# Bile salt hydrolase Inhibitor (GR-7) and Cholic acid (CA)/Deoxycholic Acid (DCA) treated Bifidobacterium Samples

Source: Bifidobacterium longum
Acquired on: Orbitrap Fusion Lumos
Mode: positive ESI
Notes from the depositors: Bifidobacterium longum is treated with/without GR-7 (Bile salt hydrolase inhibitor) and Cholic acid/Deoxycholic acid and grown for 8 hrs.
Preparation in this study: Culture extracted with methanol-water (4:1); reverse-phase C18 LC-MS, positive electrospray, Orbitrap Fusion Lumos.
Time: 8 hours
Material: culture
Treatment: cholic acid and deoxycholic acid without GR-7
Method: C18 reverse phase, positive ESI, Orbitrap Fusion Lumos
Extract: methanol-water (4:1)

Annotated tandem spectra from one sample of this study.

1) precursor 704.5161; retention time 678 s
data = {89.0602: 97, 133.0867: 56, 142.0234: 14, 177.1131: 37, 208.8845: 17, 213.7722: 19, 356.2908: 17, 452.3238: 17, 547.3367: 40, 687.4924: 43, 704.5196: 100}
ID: Not annotated.

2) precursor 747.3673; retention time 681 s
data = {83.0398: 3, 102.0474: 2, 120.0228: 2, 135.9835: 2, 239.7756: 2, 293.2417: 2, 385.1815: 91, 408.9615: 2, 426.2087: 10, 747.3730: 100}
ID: No confident match or formula.

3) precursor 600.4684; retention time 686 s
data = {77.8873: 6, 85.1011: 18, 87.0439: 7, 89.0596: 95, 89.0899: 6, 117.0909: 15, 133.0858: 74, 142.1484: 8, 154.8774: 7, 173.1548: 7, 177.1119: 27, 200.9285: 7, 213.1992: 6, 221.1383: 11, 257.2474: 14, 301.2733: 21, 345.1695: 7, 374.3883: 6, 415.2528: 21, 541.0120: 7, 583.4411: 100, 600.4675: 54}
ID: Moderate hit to Polidocanol, CCCCCCCCCCCCOCCOCCOCCOCCOCCOCCOCCOCCOCCO; C30H62O10 as [M+NH4]+. The formula is firmer than the structure. The spectrum does not place double bonds or branches.
Peak formulas, by exact mass: 600.4675 = C30H66NO10+ precursor; 583.4411 = C30H63O10+ (loss of NH3); 301.2733 = C18H37O3+; 257.2474 = C16H33O2+; 177.1119 = C8H17O4+; 133.0858 = C6H13O3+; 117.0909 = C6H13O2+; 89.0596 = C4H9O2+; 85.1011 = C6H13+

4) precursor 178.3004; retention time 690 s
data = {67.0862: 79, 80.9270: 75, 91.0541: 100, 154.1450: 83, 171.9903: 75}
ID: Not annotated.

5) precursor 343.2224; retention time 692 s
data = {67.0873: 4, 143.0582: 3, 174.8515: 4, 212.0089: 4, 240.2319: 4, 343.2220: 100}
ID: Unassigned.

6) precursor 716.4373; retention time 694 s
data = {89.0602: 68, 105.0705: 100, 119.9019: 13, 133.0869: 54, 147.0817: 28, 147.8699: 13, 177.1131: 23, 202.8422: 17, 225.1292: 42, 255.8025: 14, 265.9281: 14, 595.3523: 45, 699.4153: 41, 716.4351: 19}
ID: No annotation.

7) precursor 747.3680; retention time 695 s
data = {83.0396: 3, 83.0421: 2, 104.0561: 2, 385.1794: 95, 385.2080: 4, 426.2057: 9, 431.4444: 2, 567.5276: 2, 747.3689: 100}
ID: Not annotated.

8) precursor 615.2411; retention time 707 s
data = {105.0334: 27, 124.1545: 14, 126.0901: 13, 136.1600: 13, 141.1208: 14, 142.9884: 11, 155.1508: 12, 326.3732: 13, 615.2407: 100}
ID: Unknown.

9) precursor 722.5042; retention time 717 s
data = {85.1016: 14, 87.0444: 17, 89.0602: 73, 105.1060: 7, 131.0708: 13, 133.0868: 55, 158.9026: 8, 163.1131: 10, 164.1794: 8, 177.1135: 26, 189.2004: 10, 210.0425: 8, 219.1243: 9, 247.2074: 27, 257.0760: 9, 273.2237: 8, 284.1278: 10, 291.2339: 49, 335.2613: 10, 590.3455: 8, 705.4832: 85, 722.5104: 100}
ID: No confident match or formula.

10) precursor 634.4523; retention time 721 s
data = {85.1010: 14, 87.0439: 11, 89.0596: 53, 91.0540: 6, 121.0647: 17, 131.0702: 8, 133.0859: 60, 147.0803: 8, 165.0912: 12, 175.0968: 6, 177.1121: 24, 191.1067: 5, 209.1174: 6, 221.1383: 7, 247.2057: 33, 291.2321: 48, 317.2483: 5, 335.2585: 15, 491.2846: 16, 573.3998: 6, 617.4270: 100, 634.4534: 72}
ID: Tentative: Nonoxynol-9 (C33H60O10, [M+NH4]+), CCCCCCCCCc1ccc(OCCOCCOCCOCCOCCOCCOCCOCCOCCO)cc1, or a close isomer.
Peak formulas, by exact mass: 634.4534 = C33H64NO10+ precursor; 617.4270 = C33H61O10+ (loss of NH3); 491.2846 = C24H43O10+; 335.2585 = C21H35O3+; 291.2321 = C19H31O2+; 247.2057 = C17H27O+; 221.1383 = C10H21O5+; 209.1174 = C12H17O3+; 191.1067 = C12H15O2+; 177.1121 = C8H17O4+; 175.0968 = C8H15O4+; 165.0912 = C10H13O2+; 147.0803 = C10H11O+; 133.0859 = C6H13O3+; 131.0702 = C6H11O3+; 121.0647 = C8H9O+; 91.0540 = C7H7+; 89.0596 = C4H9O2+; 87.0439 = C4H7O2+; 85.1010 = C6H13+

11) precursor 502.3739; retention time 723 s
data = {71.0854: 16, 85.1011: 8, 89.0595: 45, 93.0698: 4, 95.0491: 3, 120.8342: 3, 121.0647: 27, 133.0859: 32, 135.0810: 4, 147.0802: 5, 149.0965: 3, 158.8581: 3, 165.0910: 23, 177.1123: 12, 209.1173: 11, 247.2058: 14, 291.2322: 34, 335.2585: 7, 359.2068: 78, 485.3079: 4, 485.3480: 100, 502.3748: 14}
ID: Likely formula C27H48O7 ([M+NH4]+, ion C27H52NO7+). Estimated probability 0.89.
Structure candidates for C27H48O7 [M+NH4]+, most likely first: CCCCCCC(C)(C)c1ccc(OCCOCCOCCOCCOCCOCCO)cc1: 13%; CCCCCCCCCc1ccc(OCCOCCOCCOCCOCCOCCO)cc1: 12%; something else: 75%
Peak formulas, by exact mass: 502.3748 = C27H52NO7+ precursor; 485.3480 = C27H49O7+ (loss of NH3); 359.2068 = C18H31O7+; 247.2058 = C17H27O+; 209.1173 = C12H17O3+; 165.0910 = C10H13O2+; 147.0802 = C10H11O+; 121.0647 = C8H9O+; 93.0698 = C7H9+; 85.1011 = C6H13+; 71.0854 = C5H11+

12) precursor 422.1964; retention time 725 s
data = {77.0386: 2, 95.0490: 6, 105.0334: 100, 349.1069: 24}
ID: Best ion formula, uncertain: C25H28NO5+. Estimated probability 0.73.
Peak formulas, by exact mass: 349.1069 = C21H17O5+ (loss of C4H11N); 105.0334 = C7H5O+; 95.0490 = C6H7O+

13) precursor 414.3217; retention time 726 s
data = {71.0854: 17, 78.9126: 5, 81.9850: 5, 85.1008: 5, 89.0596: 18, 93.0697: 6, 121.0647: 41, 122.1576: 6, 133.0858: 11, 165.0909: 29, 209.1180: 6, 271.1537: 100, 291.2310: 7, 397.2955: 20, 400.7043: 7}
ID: Ion formula C23H44NO5+; adduct and structure open. Estimated probability 1.00.
Peak formulas, by exact mass: 397.2955 = C23H41O5+ (loss of NH3); 271.1537 = C14H23O5+; 209.1180 = C12H17O3+; 165.0909 = C10H13O2+; 121.0647 = C8H9O+; 93.0697 = C7H9+; 85.1008 = C6H13+; 71.0854 = C5H11+

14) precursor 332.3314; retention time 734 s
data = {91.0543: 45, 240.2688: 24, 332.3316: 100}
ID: Ion formula C23H42N+; adduct and structure open. Estimated probability 1.00.
Peak formulas, by exact mass: 332.3316 = C23H42N+ precursor; 240.2688 = C16H34N+ (loss of C7H8); 91.0543 = C7H7+

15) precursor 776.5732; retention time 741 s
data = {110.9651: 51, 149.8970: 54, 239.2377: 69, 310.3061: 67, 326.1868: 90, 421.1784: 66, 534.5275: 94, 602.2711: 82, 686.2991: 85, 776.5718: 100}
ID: Not annotated.

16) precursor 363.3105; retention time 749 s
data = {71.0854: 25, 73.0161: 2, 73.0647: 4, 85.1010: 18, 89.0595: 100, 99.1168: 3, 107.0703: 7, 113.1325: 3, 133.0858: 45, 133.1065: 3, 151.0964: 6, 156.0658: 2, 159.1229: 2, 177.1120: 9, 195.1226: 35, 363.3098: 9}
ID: Ion formula C20H43O5+; adduct and structure open. Estimated probability 1.00.
Peak formulas, by exact mass: 363.3098 = C20H43O5+ precursor; 195.1226 = C8H19O5+; 151.0964 = C6H15O4+; 107.0703 = C4H11O3+; 85.1010 = C6H13+; 73.0647 = C4H9O+; 71.0854 = C5H11+

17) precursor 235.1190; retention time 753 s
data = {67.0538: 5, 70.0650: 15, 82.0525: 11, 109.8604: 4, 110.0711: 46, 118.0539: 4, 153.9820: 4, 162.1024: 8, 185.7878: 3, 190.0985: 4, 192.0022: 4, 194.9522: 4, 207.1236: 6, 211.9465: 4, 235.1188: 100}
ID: Ion formula C11H15N4O2+; adduct and structure open. Estimated probability 1.00.
Peak formulas, by exact mass: 235.1188 = C11H15N4O2+ precursor; 207.1236 = C10H15N4O+ (loss of CO); 162.1024 = C9H12N3+ (loss of C2H3NO2); 110.0711 = C5H8N3+; 70.0650 = C4H8N+; 67.0538 = C5H7+

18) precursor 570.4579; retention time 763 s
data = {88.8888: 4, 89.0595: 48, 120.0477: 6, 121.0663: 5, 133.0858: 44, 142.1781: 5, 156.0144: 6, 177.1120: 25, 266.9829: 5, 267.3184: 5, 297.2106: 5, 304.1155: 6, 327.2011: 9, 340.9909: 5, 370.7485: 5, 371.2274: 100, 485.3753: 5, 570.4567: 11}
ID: Likely formula C29H60O9 ([M+NH4]+, ion C29H64NO9+). Estimated probability 0.91.
Structure candidates for C29H60O9 [M+NH4]+, most likely first: CCCCCCCCCCCC(C)OCCOCCOCCOCCOCCOCCOCCOCCO: 23%; CCCCCCCCCCCCCOCCOCCOCCOCCOCCOCCOCCOCCO: 6%; CCCCCCC(CCCCCC)OCCOCCOCCOCCOCCOCCOCCOCCO (in silico): 3%; something else: 68%
Peak formulas, by exact mass: 570.4567 = C29H64NO9+ precursor; 371.2274 = C16H35O9+; 327.2011 = C14H31O8+; 177.1120 = C8H17O4+; 156.0144 = C2H6NO7+; 133.0858 = C6H13O3+; 89.0595 = C4H9O2+

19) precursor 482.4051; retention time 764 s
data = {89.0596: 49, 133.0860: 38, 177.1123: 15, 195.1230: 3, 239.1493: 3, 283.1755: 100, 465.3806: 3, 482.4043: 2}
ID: Likely formula C25H52O7 ([M+NH4]+, ion C25H56NO7+). Estimated probability 0.91.
Structure candidates for C25H52O7 [M+NH4]+, most likely first: CCCCCCCCCCCCCOCCOCCOCCOCCOCCOCCO: 28%; CCCCCCCCCCCC(C)OCCOCCOCCOCCOCCOCCO (in silico): 6%; something else: 66%
Peak formulas, by exact mass: 482.4043 = C25H56NO7+ precursor; 283.1755 = C12H27O7+

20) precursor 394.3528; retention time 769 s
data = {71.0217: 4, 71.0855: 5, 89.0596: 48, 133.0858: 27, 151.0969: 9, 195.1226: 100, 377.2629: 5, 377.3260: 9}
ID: Likely formula C21H44O5 ([M+NH4]+, ion C21H48NO5+). Estimated probability 0.97.
Structure candidates for C21H44O5 [M+NH4]+, most likely first: 2-[2-[2-(2-tridecoxyethoxy)ethoxy]ethoxy]ethanol, CCCCCCCCCCCCCOCCOCCOCCOCCO: 13%; 2-[2-[2-(2-tridecan-7-yloxyethoxy)ethoxy]ethoxy]ethanol, CCCCCCC(CCCCCC)OCCOCCOCCOCCO: 6%; CCCCCCCCCCCC(C)OCCOCCOCCOCCO (in silico): 4%; something else: 77%
Peak formulas, by exact mass: 377.3260 = C21H45O5+ (loss of NH3); 195.1226 = C8H19O5+; 151.0969 = C6H15O4+; 71.0855 = C5H11+

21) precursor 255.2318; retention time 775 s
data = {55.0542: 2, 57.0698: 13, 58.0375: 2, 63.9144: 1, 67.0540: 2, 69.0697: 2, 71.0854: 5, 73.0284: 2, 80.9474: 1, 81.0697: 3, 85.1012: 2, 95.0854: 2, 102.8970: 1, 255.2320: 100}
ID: Ion formula C16H31O2+; adduct and structure open. Estimated probability 1.00.
Structure candidates for C16H32O3 [M+H-H2O]+, most likely first: 2-hydroxyethyl tetradecanoate, CCCCCCCCCCCCCC(=O)OCCO: 26%; something else: 74%
Peak formulas, by exact mass: 255.2320 = C16H31O2+ precursor; 95.0854 = C7H11+; 85.1012 = C6H13+; 81.0697 = C6H9+; 73.0284 = C3H5O2+; 71.0854 = C5H11+; 69.0697 = C5H9+; 67.0540 = C5H7+; 57.0698 = C4H9+; 55.0542 = C4H7+

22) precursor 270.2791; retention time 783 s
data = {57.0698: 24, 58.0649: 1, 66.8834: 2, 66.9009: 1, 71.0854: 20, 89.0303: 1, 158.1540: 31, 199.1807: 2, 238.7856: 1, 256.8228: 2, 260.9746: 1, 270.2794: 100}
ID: Likely formula C17H35NO ([M+H]+, ion C17H36NO+). Estimated probability 0.97.
Structure candidates for C17H35NO [M+H]+, most likely first: N,N-bis(2-ethylhexyl)formamide, CCCCC(CC)CN(C=O)CC(CC)CCCC: 28%; N,N-dioctylformamide, CCCCCCCCN(C=O)CCCCCCCC: 6%; N-octylnonanamide, CCCCCCCCNC(=O)CCCCCCCC: 4%; something else: 62%
Peak formulas, by exact mass: 270.2794 = C17H36NO+ precursor; 158.1540 = C9H20NO+; 71.0854 = C5H11+; 58.0649 = C3H8N+; 57.0698 = C4H9+

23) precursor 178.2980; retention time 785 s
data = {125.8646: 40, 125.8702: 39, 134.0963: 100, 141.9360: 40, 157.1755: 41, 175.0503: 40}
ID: Unknown.

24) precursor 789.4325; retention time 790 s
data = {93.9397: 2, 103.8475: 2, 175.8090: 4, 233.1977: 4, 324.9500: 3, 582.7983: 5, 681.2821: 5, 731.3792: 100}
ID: No annotation.

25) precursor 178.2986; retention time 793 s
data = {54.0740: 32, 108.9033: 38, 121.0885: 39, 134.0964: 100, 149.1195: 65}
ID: No annotation.
